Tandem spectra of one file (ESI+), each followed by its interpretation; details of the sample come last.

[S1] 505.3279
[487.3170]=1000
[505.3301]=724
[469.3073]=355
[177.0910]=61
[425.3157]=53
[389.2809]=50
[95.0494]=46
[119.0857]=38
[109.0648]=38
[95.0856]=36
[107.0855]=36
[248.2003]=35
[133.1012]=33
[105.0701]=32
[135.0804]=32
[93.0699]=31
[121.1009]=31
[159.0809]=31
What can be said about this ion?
Composition C28H45N2O6+; not identified further. Elutes at 447 s.
Peak assignments: 95.0494 = C6H7O+ | 177.0910 = C11H13O2+ | 389.2809 = C23H37N2O3+ (loss of C5H8O3) | 425.3157 = C27H41N2O2+ (loss of CH4O4) | 469.3073 = C28H41N2O4+ (loss of 2 H2O) | 487.3170 = C28H43N2O5+ (loss of H2O) | 505.3301 = C28H45N2O6+ precursor

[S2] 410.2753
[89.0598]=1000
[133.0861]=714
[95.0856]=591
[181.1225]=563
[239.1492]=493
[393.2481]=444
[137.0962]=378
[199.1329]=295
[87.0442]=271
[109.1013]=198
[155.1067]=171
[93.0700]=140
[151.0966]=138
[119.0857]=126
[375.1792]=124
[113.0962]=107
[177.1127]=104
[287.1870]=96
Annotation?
Likely formula C19H36O8 ([M+NH4]+, ion C19H40NO8+). Elutes at 449 s.
Peak assignments: 87.0442 = C4H7O2+ | 89.0598 = C4H9O2+ | 93.0700 = C7H9+ | 95.0856 = C7H11+ | 109.1013 = C8H13+ | 113.0962 = C7H13O+ | 119.0857 = C9H11+ | 133.0861 = C6H13O3+ | 137.0962 = C9H13O+ | 151.0966 = C6H15O4+ | 155.1067 = C9H15O2+ | 177.1127 = C8H17O4+ | 181.1225 = C11H17O2+ | 199.1329 = C11H19O3+ | 239.1492 = C10H23O6+ (loss of C9H17NO2) | 393.2481 = C19H37O8+ (loss of NH3)

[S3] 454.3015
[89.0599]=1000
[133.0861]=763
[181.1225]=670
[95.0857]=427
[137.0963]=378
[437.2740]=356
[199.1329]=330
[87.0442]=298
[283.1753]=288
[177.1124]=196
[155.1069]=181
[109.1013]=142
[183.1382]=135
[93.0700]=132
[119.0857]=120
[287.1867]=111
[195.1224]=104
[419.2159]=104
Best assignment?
Likely formula C21H40O9 ([M+NH4]+, ion C21H44NO9+). Elutes at 456 s.
Peak assignments: 87.0442 = C4H7O2+ | 89.0599 = C4H9O2+ | 93.0700 = C7H9+ | 95.0857 = C7H11+ | 109.1013 = C8H13+ | 119.0857 = C9H11+ | 133.0861 = C6H13O3+ | 137.0963 = C9H13O+ | 155.1069 = C9H15O2+ | 177.1124 = C8H17O4+ | 181.1225 = C11H17O2+ | 183.1382 = C11H19O2+ | 195.1224 = C8H19O5+ | 199.1329 = C11H19O3+ | 283.1753 = C12H27O7+ (loss of C9H17NO2) | 437.2740 = C21H41O9+ (loss of NH3)

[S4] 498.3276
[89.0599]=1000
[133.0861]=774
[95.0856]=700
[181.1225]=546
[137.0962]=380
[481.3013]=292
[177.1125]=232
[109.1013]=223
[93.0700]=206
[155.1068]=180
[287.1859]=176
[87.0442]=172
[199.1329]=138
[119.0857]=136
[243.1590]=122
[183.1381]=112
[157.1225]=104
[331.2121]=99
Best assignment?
Likely formula C23H44O10 ([M+NH4]+, ion C23H48NO10+). Elutes at 458 s.
Peak assignments: 87.0442 = C4H7O2+ | 89.0599 = C4H9O2+ | 93.0700 = C7H9+ | 95.0856 = C7H11+ | 109.1013 = C8H13+ | 119.0857 = C9H11+ | 133.0861 = C6H13O3+ | 137.0962 = C9H13O+ | 155.1068 = C9H15O2+ | 157.1225 = C9H17O2+ | 177.1125 = C8H17O4+ | 181.1225 = C11H17O2+ | 183.1381 = C11H19O2+ | 199.1329 = C11H19O3+ | 243.1590 = C13H23O4+ | 481.3013 = C23H45O10+ (loss of NH3)

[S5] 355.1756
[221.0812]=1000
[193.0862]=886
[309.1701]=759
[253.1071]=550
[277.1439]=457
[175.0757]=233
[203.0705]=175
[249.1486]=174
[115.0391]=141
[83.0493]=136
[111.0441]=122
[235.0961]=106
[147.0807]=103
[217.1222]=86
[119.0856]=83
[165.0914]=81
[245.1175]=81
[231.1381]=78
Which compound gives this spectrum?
Likely formula C18H26O7 ([M+H]+, ion C18H27O7+). Elutes at 458 s.
Peak assignments: 83.0493 = C5H7O+ | 111.0441 = C6H7O2+ | 115.0391 = C5H7O3+ | 119.0856 = C9H11+ | 147.0807 = C10H11O+ | 165.0914 = C10H13O2+ (loss of C8H14O5) | 175.0757 = C11H11O2+ (loss of C7H16O5) | 193.0862 = C11H13O3+ (loss of C7H14O4) | 217.1222 = C14H17O2+ (loss of C4H10O5) | 221.0812 = C12H13O4+ (loss of C6H14O3) | 231.1381 = C15H19O2+ (loss of C3H8O5) | 235.0961 = C13H15O4+ (loss of C5H12O3) | 245.1175 = C15H17O3+ (loss of C3H10O4) | 249.1486 = C15H21O3+ (loss of C3H6O4) | 253.1071 = C13H17O5+ (loss of C5H10O2) | 277.1439 = C16H21O4+ (loss of C2H6O3) | 309.1701 = C17H25O5+ (loss of CH2O2)

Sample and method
Source given for the study: environmental samples
Instrument: Q Exactive
Preparation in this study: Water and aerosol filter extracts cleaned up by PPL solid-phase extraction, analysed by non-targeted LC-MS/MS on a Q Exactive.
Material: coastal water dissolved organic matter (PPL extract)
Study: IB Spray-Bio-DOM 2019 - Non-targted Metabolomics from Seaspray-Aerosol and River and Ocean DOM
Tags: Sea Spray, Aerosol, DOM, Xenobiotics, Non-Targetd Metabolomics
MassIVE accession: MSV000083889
